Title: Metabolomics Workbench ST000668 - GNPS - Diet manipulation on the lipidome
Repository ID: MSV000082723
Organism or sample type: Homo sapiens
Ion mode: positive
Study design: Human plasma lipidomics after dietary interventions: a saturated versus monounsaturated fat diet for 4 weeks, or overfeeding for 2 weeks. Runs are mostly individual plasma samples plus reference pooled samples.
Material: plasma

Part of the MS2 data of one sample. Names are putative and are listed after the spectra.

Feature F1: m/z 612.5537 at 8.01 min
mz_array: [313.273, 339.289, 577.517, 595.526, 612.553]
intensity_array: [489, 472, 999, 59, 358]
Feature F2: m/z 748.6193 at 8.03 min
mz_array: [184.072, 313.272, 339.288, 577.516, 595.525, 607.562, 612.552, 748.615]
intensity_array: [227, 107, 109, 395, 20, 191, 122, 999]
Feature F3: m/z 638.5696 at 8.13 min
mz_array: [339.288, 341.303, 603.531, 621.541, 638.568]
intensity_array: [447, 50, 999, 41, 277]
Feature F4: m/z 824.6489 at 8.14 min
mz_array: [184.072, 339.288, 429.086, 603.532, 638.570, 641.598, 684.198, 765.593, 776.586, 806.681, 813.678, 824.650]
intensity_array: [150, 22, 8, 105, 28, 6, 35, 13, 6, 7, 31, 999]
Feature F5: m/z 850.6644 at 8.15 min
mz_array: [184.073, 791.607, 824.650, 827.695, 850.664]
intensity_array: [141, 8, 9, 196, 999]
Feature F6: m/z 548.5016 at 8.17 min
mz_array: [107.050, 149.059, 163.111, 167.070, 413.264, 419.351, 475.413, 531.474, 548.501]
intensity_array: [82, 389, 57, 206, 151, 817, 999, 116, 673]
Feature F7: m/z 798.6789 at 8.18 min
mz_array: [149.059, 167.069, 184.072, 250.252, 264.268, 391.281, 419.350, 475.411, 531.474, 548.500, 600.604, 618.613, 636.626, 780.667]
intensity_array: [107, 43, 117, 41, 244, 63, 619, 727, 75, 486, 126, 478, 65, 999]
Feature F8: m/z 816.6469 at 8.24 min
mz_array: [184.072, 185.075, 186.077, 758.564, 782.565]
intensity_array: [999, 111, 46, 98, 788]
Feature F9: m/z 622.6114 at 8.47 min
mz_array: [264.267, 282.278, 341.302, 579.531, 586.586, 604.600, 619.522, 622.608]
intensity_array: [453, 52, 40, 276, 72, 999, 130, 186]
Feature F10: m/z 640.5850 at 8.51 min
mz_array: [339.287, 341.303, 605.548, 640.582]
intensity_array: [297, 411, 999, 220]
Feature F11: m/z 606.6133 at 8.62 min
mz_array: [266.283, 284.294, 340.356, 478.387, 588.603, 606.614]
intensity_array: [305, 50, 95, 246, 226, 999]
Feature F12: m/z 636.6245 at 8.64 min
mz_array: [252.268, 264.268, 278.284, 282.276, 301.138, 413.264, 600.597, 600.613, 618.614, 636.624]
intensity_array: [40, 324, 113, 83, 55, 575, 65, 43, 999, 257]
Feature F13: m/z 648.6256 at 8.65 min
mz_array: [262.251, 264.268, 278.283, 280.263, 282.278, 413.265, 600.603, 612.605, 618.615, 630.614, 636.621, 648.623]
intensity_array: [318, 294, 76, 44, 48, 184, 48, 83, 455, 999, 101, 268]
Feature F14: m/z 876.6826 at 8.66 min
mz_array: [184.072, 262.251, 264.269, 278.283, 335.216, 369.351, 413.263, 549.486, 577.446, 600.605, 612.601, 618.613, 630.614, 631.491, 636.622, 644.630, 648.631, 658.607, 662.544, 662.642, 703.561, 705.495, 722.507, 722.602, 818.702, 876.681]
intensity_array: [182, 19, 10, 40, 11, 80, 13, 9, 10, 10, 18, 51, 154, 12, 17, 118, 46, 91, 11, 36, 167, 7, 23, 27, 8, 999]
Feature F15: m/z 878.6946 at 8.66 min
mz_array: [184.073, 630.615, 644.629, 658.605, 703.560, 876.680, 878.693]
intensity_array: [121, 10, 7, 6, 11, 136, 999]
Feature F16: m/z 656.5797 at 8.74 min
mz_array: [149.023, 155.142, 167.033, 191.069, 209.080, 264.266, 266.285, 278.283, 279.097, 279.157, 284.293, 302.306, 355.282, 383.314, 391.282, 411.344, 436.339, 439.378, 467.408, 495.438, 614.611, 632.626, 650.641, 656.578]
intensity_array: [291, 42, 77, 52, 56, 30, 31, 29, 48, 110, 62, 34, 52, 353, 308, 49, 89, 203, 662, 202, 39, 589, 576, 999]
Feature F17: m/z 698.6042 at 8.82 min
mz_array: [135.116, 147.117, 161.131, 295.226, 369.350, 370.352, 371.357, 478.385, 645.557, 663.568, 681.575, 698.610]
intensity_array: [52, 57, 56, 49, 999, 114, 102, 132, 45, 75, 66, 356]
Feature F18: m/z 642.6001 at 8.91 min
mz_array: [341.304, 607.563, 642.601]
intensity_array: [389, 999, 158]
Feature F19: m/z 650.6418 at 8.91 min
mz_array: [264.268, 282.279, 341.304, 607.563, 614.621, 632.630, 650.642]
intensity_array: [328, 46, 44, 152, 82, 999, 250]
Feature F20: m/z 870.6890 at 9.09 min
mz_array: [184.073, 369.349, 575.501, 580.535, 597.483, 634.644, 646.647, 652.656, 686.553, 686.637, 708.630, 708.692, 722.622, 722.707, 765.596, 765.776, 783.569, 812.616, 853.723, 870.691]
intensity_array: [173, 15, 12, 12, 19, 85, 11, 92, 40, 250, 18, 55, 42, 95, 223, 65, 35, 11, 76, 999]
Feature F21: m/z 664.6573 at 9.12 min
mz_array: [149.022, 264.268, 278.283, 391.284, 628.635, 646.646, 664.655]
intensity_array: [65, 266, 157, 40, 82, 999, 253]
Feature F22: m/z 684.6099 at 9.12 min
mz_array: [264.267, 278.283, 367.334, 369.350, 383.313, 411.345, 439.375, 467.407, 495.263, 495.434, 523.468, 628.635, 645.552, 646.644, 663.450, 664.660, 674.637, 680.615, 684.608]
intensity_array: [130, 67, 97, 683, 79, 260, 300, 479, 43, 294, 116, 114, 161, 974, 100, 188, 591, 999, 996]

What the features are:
F1 (612.5537): Head-group and chain ions give diacylglycerol: DG 16:0_18:1, C37H70O5, [M+NH4]+. Chain lengths come from the fragments; sn-positions and double-bond positions are open.
Annotated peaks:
- m/z 612.553 C37H74NO5+ (precursor)
- m/z 595.526 C37H71O5+ loss of NH3
- m/z 577.517 C37H69O4+ loss of H2O + NH3
- m/z 339.289 C21H39O3+
- m/z 313.273 C19H37O3+
F2 (748.6193): Lipid: PC O-34:0 (C42H86NO7P, [M+H]+). Only the total of carbons and double bonds is known.
Annotated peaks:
- m/z 748.615 C42H87NO7P+ (precursor)
- m/z 607.562 C39H75O4+
- m/z 339.288 C21H39O3+
- m/z 313.272 C19H37O3+
- m/z 184.072 C5H15NO4P+
F3 (638.5696): [M+NH4]+ of DG 18:1_18:1, C39H72O5 (rule-based lipid annotation).
Annotated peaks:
- m/z 638.568 C39H76NO5+ (precursor)
- m/z 621.541 C39H73O5+ loss of NH3
- m/z 603.531 C39H71O4+ loss of H2O + NH3
- m/z 341.303 C21H41O3+
- m/z 339.288 C21H39O3+
F4 (824.6489): Lipid: PC O-40:4 (C48H90NO7P, [M+H]+). Sum composition; the individual chains are not resolved.
Annotated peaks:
- m/z 824.650 C48H91NO7P+ (precursor)
- m/z 603.532 C39H71O4+
- m/z 339.288 C21H39O3+
- m/z 184.072 C5H15NO4P+
F5 (850.6644): Lipid: PC O-42:5 (C50H92NO7P, [M+H]+).
Annotated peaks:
- m/z 850.664 C50H93NO7P+ (precursor)
- m/z 824.650 C48H91NO7P+ loss of C2H2
- m/z 184.073 C5H15NO4P+
F6 (548.5016): The ion is C35H66NO3+. Likely class: Fatty Acyls.
Annotated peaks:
- m/z 548.501 C35H66NO3+ (precursor)
- m/z 531.474 C35H63O3+ loss of NH3
- m/z 475.413 C31H55O3+ loss of C4H11N
- m/z 419.351 C27H47O3+
- m/z 167.070 C9H11O3+
- m/z 163.111 C11H15O+
- m/z 149.059 C9H9O2+
- m/z 107.050 C7H7O+
F7 (798.6789): Likely formula C47H91NO8 ([M+H]+, ion C47H92NO8+). Likely class: Sphingolipids.
Annotated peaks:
- m/z 780.667 C47H90NO7+ loss of H2O
- m/z 636.626 C41H82NO3+
- m/z 618.613 C41H80NO2+
- m/z 600.604 C41H78NO+
- m/z 548.500 C35H66NO3+
- m/z 419.350 C27H47O3+
- m/z 391.281 C24H39O4+
- m/z 264.268 C18H34N+
- m/z 250.252 C17H32N+
- m/z 184.072 C9H12O4+•
- m/z 167.069 C9H11O3+
- m/z 149.059 C9H9O2+
F8 (816.6469): Level 3: PC 38:1 | C46H90NO8P | [M+H]+.
Annotated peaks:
- m/z 758.564 C42H81NO8P+ loss of C4H10
- m/z 184.072 C5H15NO4P+
F9 (622.6114): Fragments are those of a ceramide. Mass fits Cer 18:1;O2/22:0, C40H79NO3, as [M+H]+.
Annotated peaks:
- m/z 622.608 C40H80NO3+ (precursor)
- m/z 604.600 C40H78NO2+ loss of H2O
- m/z 341.302 C21H41O3+
- m/z 282.278 C18H36NO+
- m/z 264.267 C18H34N+
F10 (640.5850): DG 18:0_18:1, C39H74O5, [M+NH4]+; diacylglycerol by its class-specific fragments.
Annotated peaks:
- m/z 640.582 C39H78NO5+ (precursor)
- m/z 605.548 C39H73O4+ loss of H2O + NH3
- m/z 341.303 C21H41O3+
- m/z 339.287 C21H39O3+
F11 (606.6133): The ion is C40H80NO2+. Likely class: Sphingolipids. Confidence 1.00.
Structure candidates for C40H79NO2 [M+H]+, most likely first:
- N-[(E,2S,3R)-3-hydroxyoctadec-4-en-2-yl]docosanamide, CCCCCCCCCCCCCC=CC(O)C(C)NC(=O)CCCCCCCCCCCCCCCCCCCCC: 0.30
- CCCCCCCCCCCCCC=CC(O)CCNC(=O)CCCCCCCCCCCCCCCCCCCCC (in silico): 0.03
- CCCCCCCCCCCCCC=CCC(CO)NC(=O)CCCCCCCCCCCCCCCCCCCCC (in silico): 0.03
- none of these: 0.64
Annotated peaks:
- m/z 606.614 C40H80NO2+ (precursor)
- m/z 588.603 C40H78NO+ loss of H2O
- m/z 340.356 C22H46NO+
- m/z 284.294 C18H38NO+
- m/z 266.283 C18H36N+
F12 (636.6245): Cer 41:1;O2, C41H81NO3, [M+H]+; ceramide by its class-specific fragments.
Annotated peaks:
- m/z 636.624 C41H82NO3+ (precursor)
- m/z 618.614 C41H80NO2+ loss of H2O
- m/z 282.276 C18H36NO+
- m/z 278.284 C19H36N+
- m/z 264.268 C18H34N+
- m/z 252.268 C17H34N+
F13 (648.6256): The ion is C42H82NO3+. Likely class: Sphingolipids.
Annotated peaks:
- m/z 648.623 C42H82NO3+ (precursor)
- m/z 630.614 C42H80NO2+ loss of H2O
- m/z 618.615 C41H80NO2+ loss of CH2O
- m/z 612.605 C42H78NO+ loss of 2 H2O
- m/z 600.603 C41H78NO+ loss of CH4O2
- m/z 282.278 C18H36NO+
- m/z 280.263 C18H34NO+
- m/z 278.283 C19H36N+
- m/z 264.268 C18H34N+
- m/z 262.251 C18H32N+
F14 (876.6826): ether phosphatidylcholine; PC O-44:6; C52H94NO7P; [M+H]+.
Annotated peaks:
- m/z 876.681 C52H95NO7P+ (precursor)
- m/z 722.507 C41H73NO7P+
- m/z 703.561 C40H80O7P+
- m/z 662.642 C43H84NO3+
- m/z 662.544 C37H77NO6P+
- m/z 644.630 C43H82NO2+
- m/z 630.614 C42H80NO2+
- m/z 618.613 C41H80NO2+
- m/z 600.605 C41H78NO+
- m/z 549.486 C35H65O4+
- m/z 413.263 C19H42O7P+
- m/z 369.351 C27H45+
- m/z 278.283 C19H36N+
- m/z 264.269 C18H34N+
- m/z 262.251 C18H32N+
- m/z 184.072 C5H15NO4P+
F15 (878.6946): [M+H]+ of PC O-44:5, C52H96NO7P (rule-based lipid annotation).
Annotated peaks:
- m/z 878.693 C52H97NO7P+ (precursor)
- m/z 703.560 C40H80O7P+
- m/z 644.629 C43H82NO2+
- m/z 630.615 C42H80NO2+
- m/z 184.073 C5H15NO4P+
F16 (656.5797): Level 3: TG 36:0 | C39H74O6 | [M+NH4]+.
Annotated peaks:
- m/z 656.578 C39H78NO6+ (precursor)
- m/z 495.438 C31H59O4+
- m/z 467.408 C29H55O4+
- m/z 439.378 C27H51O4+
- m/z 411.344 C25H47O4+
- m/z 383.314 C23H43O4+
- m/z 355.282 C21H39O4+
- m/z 302.306 C18H40NO2+
- m/z 284.293 C18H38NO+
- m/z 279.157 C16H23O4+
- m/z 278.283 C19H36N+
- m/z 266.285 C18H36N+
- m/z 264.266 C18H34N+
- m/z 209.080 C11H13O4+
- m/z 191.069 C11H11O3+
- m/z 167.033 C8H7O4+
- m/z 155.142 C10H19O+
- m/z 149.023 C8H5O3+
F17 (698.6042): Likely formula C45H76O4 ([M+NH4]+, ion C45H80NO4+). Likely class: Steroids and steroid derivatives.
Annotated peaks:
- m/z 698.610 C45H80NO4+ (precursor)
- m/z 681.575 C45H77O4+ loss of NH3
- m/z 663.568 C45H75O3+ loss of H2O + NH3
- m/z 645.557 C45H73O2+ loss of 2 H2O + NH3
- m/z 478.385 C29H52NO4+
- m/z 369.350 C27H45+
- m/z 295.226 C18H31O3+
- m/z 161.131 C12H17+
- m/z 147.117 C11H15+
- m/z 135.116 C10H15+
F18 (642.6001): diacylglycerol; DG 18:0_18:0; C39H76O5; [M+NH4]+. The spectrum gives chain length, not branching or attachment site.
Annotated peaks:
- m/z 642.601 C39H80NO5+ (precursor)
- m/z 607.563 C39H75O4+ loss of H2O + NH3
- m/z 341.304 C21H41O3+
F19 (650.6418): Cer 18:1;O2/24:0, C42H83NO3, [M+H]+; ceramide by its class-specific fragments.
Annotated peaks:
- m/z 650.642 C42H84NO3+ (precursor)
- m/z 632.630 C42H82NO2+ loss of H2O
- m/z 614.621 C42H80NO+ loss of 2 H2O
- m/z 341.304 C21H41O3+
- m/z 282.279 C18H36NO+
- m/z 264.268 C18H34N+
F20 (870.6890): Lipid: PC 42:2 (C50H96NO8P, [M+H]+). Sum composition; the individual chains are not resolved.
Annotated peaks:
- m/z 870.691 C50H97NO8P+ (precursor)
- m/z 812.616 C46H87NO8P+ loss of C4H10
- m/z 765.596 C45H84NO6P+•
- m/z 652.656 C42H86NO3+
- m/z 646.647 C43H84NO2+
- m/z 634.644 C42H84NO2+
- m/z 597.483 C32H70O7P+
- m/z 575.501 C37H67O4+
- m/z 369.349 C27H45+
- m/z 184.073 C5H15NO4P+
F21 (664.6573): The ion is C43H86NO3+. Likely class: Sphingolipids.
Annotated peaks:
- m/z 664.655 C43H86NO3+ (precursor)
- m/z 646.646 C43H84NO2+ loss of H2O
- m/z 628.635 C43H82NO+ loss of 2 H2O
- m/z 278.283 C19H36N+
- m/z 264.268 C18H34N+
F22 (684.6099): [M+NH4]+ of TG 38:0, C41H78O6 (rule-based lipid annotation).
Annotated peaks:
- m/z 684.608 C41H82NO6+ (precursor)
- m/z 523.468 C33H63O4+
- m/z 467.407 C29H55O4+
- m/z 439.375 C27H51O4+
- m/z 411.345 C25H47O4+
- m/z 383.313 C23H43O4+
- m/z 369.350 C27H45+
- m/z 367.334 C27H43+
- m/z 278.283 C19H36N+
- m/z 264.267 C18H34N+
